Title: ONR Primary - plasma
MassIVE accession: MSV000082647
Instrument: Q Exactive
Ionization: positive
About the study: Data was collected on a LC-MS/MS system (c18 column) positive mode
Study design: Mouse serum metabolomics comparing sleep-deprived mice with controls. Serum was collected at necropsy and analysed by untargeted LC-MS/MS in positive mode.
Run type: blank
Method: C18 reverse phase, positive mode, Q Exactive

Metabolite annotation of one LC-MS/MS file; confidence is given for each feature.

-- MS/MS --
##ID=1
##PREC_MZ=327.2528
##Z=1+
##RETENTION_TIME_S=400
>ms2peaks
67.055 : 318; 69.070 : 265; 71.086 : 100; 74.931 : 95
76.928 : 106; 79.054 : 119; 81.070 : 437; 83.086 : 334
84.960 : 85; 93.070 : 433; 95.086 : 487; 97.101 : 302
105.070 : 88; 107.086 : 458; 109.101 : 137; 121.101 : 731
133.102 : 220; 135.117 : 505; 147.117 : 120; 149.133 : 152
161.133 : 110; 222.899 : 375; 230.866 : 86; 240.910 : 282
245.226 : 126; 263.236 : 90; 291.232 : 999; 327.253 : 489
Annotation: Best ion formula, uncertain: C19H35O4+. Confidence 0.80.
Peak formulas, by exact mass: 67.055 C5H7+; 69.070 C5H9+; 71.086 C5H11+; 79.054 C6H7+; 81.070 C6H9+; 83.086 C6H11+; 93.070 C7H9+; 95.086 C7H11+; 97.101 C7H13+; 105.070 C8H9+; 107.086 C8H11+; 109.101 C8H13+; 121.101 C9H13+; 133.102 C10H13+ (loss of C9H22O4); 135.117 C10H15+ (loss of C9H20O4); 147.117 C11H15+ (loss of C8H20O4); 149.133 C11H17+ (loss of C8H18O4); 161.133 C12H17+ (loss of C7H18O4); 245.226 C18H29+ (loss of CH6O4); 263.236 C18H31O+ (loss of CH2O2 + H2O); 291.232 C19H31O2+ (loss of 2 H2O); 327.253 C19H35O4+ (precursor)

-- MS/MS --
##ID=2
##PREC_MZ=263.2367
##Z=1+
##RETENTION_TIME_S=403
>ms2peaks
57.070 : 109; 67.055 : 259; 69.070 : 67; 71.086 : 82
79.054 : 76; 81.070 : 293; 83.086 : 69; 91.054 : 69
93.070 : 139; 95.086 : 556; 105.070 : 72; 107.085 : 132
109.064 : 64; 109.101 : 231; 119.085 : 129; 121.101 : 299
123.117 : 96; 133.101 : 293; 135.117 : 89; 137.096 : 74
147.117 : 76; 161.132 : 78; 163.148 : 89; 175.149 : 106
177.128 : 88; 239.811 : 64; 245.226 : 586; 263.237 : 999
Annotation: The ion is C18H31O+. Likely class: Fatty Acyls. Confidence 1.00.
Peak formulas, by exact mass: 57.070 C4H9+; 67.055 C5H7+ (loss of C13H24O); 69.070 C5H9+ (loss of C13H22O); 71.086 C5H11+ (loss of C13H20O); 79.054 C6H7+ (loss of C12H24O); 81.070 C6H9+ (loss of C12H22O); 83.086 C6H11+ (loss of C12H20O); 91.054 C7H7+ (loss of C11H24O); 93.070 C7H9+ (loss of C11H22O); 95.086 C7H11+ (loss of C11H20O); 105.070 C8H9+ (loss of C10H22O); 107.085 C8H11+ (loss of C10H20O); 109.064 C7H9O+ (loss of C11H22); 109.101 C8H13+ (loss of C10H18O); 119.085 C9H11+ (loss of C9H20O); 121.101 C9H13+ (loss of C9H18O); 123.117 C9H15+ (loss of C9H16O); 133.101 C10H13+ (loss of C8H18O); 135.117 C10H15+ (loss of C8H16O); 137.096 C9H13O+ (loss of C9H18); 147.117 C11H15+ (loss of C7H16O); 161.132 C12H17+ (loss of C6H14O); 163.148 C12H19+ (loss of C6H12O); 175.149 C13H19+ (loss of C5H12O); 177.128 C12H17O+ (loss of C6H14); 245.226 C18H29+ (loss of H2O); 263.237 C18H31O+ (precursor)

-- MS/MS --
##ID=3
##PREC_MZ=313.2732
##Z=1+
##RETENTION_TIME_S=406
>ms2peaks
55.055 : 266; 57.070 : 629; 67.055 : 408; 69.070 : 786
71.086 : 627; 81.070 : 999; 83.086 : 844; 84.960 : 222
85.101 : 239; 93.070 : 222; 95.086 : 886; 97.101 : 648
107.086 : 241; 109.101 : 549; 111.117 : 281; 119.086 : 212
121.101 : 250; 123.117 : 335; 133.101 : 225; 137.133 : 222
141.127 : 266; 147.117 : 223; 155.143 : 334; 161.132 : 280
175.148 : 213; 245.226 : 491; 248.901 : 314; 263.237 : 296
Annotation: The ion is C19H37O3+. Likely class: Fatty Acyls. Confidence 1.00.
Peak formulas, by exact mass: 55.055 C4H7+; 57.070 C4H9+; 67.055 C5H7+; 69.070 C5H9+; 71.086 C5H11+; 81.070 C6H9+; 83.086 C6H11+; 85.101 C6H13+; 93.070 C7H9+; 95.086 C7H11+; 97.101 C7H13+; 107.086 C8H11+; 109.101 C8H13+; 111.117 C8H15+; 119.086 C9H11+ (loss of C10H26O3); 121.101 C9H13+ (loss of C10H24O3); 123.117 C9H15+ (loss of C10H22O3); 133.101 C10H13+ (loss of C9H24O3); 137.133 C10H17+ (loss of C9H20O3); 141.127 C9H17O+ (loss of C10H20O2); 147.117 C11H15+ (loss of C8H22O3); 155.143 C10H19O+ (loss of C9H18O2); 161.132 C12H17+ (loss of C7H20O3); 245.226 C18H29+ (loss of CH8O3); 263.237 C18H31O+ (loss of CH6O2)
